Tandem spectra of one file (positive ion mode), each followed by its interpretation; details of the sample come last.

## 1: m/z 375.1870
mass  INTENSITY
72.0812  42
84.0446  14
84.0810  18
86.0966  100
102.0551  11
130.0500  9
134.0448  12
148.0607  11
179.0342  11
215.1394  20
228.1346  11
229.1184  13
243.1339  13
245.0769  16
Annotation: C15H27N4O7+; most likely C15H26N4O7 as [M+H]+. No structure assigned. Observed at 0.5 min.
Assigned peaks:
  245.0769 C9H13N2O6+
  243.1339 C11H19N2O4+
  229.1184 C10H17N2O4+
  228.1346 C10H18N3O3+
  215.1394 C10H19N2O3+
  179.0342 C9H7O4+
  148.0607 C5H10NO4+
  134.0448 C4H8NO4+
  130.0500 C5H8NO3+
  102.0551 C4H8NO2+
  86.0966 C5H12N+
  84.0810 C5H10N+
  84.0446 C4H6NO+
  72.0812 C4H10N+

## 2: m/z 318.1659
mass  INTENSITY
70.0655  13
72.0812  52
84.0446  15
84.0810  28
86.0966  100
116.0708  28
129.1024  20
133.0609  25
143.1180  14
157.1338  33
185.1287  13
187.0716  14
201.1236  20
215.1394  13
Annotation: C13H24N3O6+; most likely C13H23N3O6 as [M+H]+. No structure assigned. Observed at 0.4 min.
Assigned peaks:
  215.1394 C10H19N2O3+
  201.1236 C9H17N2O3+
  187.0716 C7H11N2O4+
  185.1287 C9H17N2O2+
  157.1338 C8H17N2O+
  143.1180 C7H15N2O+
  133.0609 C4H9N2O3+
  129.1024 C6H13N2O+
  116.0708 C5H10NO2+
  86.0966 C5H12N+
  84.0810 C5H10N+
  84.0446 C4H6NO+
  72.0812 C4H10N+
  70.0655 C4H8N+

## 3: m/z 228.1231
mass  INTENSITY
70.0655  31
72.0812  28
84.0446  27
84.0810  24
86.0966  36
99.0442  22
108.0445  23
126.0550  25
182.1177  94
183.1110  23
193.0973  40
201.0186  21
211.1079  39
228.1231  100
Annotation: Composition C11H18NO4+; not identified further. Observed at 0.4 min.
Assigned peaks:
  228.1231 C11H18NO4+ precursor
  182.1177 C10H16NO2+ (CH2O2 lost)
  126.0550 C6H8NO2+
  108.0445 C6H6NO+
  99.0442 C5H7O2+
  86.0966 C5H12N+
  84.0810 C5H10N+
  84.0446 C4H6NO+
  72.0812 C4H10N+
  70.0655 C4H8N+

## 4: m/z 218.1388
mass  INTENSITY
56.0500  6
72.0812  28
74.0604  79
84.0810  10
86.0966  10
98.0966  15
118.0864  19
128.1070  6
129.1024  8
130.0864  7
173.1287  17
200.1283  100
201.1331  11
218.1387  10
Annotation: Composition C10H20NO4+; not identified further. Observed at 0.4 min.
Assigned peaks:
  218.1387 C10H20NO4+ precursor
  200.1283 C10H18NO3+ (H2O lost)
  130.0864 C6H12NO2+ (C4H8O2 lost)
  128.1070 C7H14NO+ (C3H6O3 lost)
  118.0864 C5H12NO2+
  98.0966 C6H12N+
  86.0966 C5H12N+
  84.0810 C5H10N+
  74.0604 C3H8NO+
  72.0812 C4H10N+
  56.0500 C3H6N+

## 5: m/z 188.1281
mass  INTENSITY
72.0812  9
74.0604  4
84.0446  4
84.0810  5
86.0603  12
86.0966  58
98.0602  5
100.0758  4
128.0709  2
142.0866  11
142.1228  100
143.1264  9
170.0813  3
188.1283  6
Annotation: C9H18NO3+; most likely C9H17NO3 as [M+H]+. No structure assigned. Observed at 0.5 min.
Chance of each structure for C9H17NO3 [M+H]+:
  4-methyl-2-(propanoylamino)pentanoic acid, CCC(=O)NC(CC(C)C)C(=O)O: 5%
  4-methyl-2-(2-oxopropylamino)pentanoic acid, CC(=O)CNC(CC(C)C)C(=O)O: 5%
  3-methyl-2-(propanoylamino)pentanoic acid, CCC(=O)NC(C(=O)O)C(C)CC (in silico): 4%
  none of these: 86%
Assigned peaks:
  188.1283 C9H18NO3+ precursor
  142.1228 C8H16NO+ (CH2O2 lost)
  142.0866 C7H12NO2+ (C2H6O lost)
  100.0758 C5H10NO+ (C4H8O2 lost)
  98.0602 C5H8NO+ (C4H10O2 lost)
  86.0966 C5H12N+
  86.0603 C4H8NO+
  84.0810 C5H10N+
  84.0446 C4H6NO+
  72.0812 C4H10N+

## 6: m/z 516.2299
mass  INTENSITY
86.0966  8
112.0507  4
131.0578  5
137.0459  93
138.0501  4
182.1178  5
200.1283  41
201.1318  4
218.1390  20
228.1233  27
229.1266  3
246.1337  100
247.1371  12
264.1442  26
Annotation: No annotation. Observed at 0.4 min.

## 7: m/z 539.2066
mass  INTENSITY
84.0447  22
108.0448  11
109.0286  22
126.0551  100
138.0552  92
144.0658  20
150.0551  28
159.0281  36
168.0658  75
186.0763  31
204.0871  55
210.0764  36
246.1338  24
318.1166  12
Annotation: C21H34N2O14, [M+H]+: (NAG)(DAM)-None or an isomer (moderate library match). CC(=O)NC1C(OC2C(COC(C)=O)OC(O)C(NC(C)=O)C2OC(C)C(=O)O)OC(CO)C(O)C1O. Observed at 0.5 min.
Assigned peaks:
  210.0764 C10H12NO4+
  204.0871 C8H14NO5+
  186.0763 C8H12NO4+
  168.0658 C8H10NO3+
  150.0551 C8H8NO2+
  144.0658 C6H10NO3+
  138.0552 C7H8NO2+
  126.0551 C6H8NO2+
  109.0286 C6H5O2+
  108.0448 C6H6NO+
  84.0447 C4H6NO+

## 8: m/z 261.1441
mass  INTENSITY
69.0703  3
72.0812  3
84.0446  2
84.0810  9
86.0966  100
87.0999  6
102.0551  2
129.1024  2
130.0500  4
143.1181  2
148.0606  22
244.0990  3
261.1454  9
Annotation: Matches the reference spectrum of Leu-Glu. Formula C11H20N2O5, ion [M+H]+, structure CC(C)CC(N)C(=O)NC(CCC(=O)O)C(=O)O. Regioisomers cannot be ruled out by MS2. Observed at 0.4 min.
Assigned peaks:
  261.1454 C11H21N2O5+ precursor
  148.0606 C5H10NO4+
  143.1181 C7H15N2O+
  130.0500 C5H8NO3+
  129.1024 C6H13N2O+
  102.0551 C4H8NO2+
  86.0966 C5H12N+
  84.0810 C5H10N+
  84.0446 C4H6NO+
  72.0812 C4H10N+
  69.0703 C5H9+

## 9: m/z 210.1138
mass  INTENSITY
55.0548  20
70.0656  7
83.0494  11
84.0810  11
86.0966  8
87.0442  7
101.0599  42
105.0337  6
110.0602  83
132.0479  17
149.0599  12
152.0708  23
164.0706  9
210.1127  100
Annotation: Composition C11H16NO3+; not identified further. Observed at 0.5 min.
Assigned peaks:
  210.1127 C11H16NO3+ precursor
  164.0706 C9H10NO2+ (C2H6O lost)
  152.0708 C8H10NO2+ (C3H6O lost)
  149.0599 C9H9O2+ (C2H7NO lost)
  110.0602 C6H8NO+
  105.0337 C7H5O+
  101.0599 C5H9O2+
  87.0442 C4H7O2+
  86.0966 C5H12N+
  84.0810 C5H10N+
  83.0494 C5H7O+
  70.0656 C4H8N+
  55.0548 C4H7+

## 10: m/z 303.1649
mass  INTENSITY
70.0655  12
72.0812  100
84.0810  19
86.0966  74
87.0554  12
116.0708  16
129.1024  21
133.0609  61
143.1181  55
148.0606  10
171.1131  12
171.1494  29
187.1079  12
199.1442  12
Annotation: C12H23N4O5+; most likely C12H22N4O5 as [M+H]+. No structure assigned. Observed at 0.4 min.
Assigned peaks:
  199.1442 C10H19N2O2+
  187.1079 C8H15N2O3+
  171.1494 C9H19N2O+
  171.1131 C8H15N2O2+
  148.0606 C5H10NO4+
  143.1181 C7H15N2O+
  133.0609 C4H9N2O3+
  129.1024 C6H13N2O+
  116.0708 C5H10NO2+
  87.0554 C3H7N2O+
  86.0966 C5H12N+
  84.0810 C5H10N+
  72.0812 C4H10N+
  70.0655 C4H8N+

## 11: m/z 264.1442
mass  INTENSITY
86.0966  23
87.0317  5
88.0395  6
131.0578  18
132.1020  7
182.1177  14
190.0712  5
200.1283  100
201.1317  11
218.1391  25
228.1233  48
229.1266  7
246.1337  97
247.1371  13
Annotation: Level 3: related to the [M+H]+ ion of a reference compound, CC(C)CC(NC(C=O)C(O)C(O)C(O)CO)C(=O)O, with -CH2O (-30.0106 Da). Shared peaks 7, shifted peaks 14. Ion C11H22NO6+, neutral C11H21NO6. The link is tentative. Observed at 0.5 min.
Assigned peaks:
  246.1337 C11H20NO5+ (H2O lost)
  228.1233 C11H18NO4+ (2 H2O lost)
  218.1391 C10H20NO4+ (CH2O2 lost)
  200.1283 C10H18NO3+ (CH2O2 + H2O lost)
  190.0712 C7H12NO5+ (C4H10O lost)
  182.1177 C10H16NO2+ (CH6O4 lost)
  132.1020 C6H14NO2+
  88.0395 C3H6NO2+
  86.0966 C5H12N+

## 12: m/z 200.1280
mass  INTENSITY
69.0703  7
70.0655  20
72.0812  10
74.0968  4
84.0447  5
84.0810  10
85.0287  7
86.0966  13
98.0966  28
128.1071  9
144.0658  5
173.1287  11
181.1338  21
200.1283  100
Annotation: Composition C10H18NO3+; not identified further. Observed at 0.4 min.
Assigned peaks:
  200.1283 C10H18NO3+ precursor
  144.0658 C6H10NO3+ (C4H8 lost)
  128.1071 C7H14NO+ (C3H4O2 lost)
  98.0966 C6H12N+
  86.0966 C5H12N+
  85.0287 C4H5O2+
  84.0810 C5H10N+
  84.0447 C4H6NO+
  74.0968 C4H12N+
  72.0812 C4H10N+
  70.0655 C4H8N+
  69.0703 C5H9+

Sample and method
Organism or sample type: Mus musculus
Mass spectrometer: Q Exactive
Material: feces
Method: C18 UHPLC, Q Exactive, positive mode
Strain: C57BL/6N
Project: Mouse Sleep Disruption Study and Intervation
Tags: Sleep Disruption
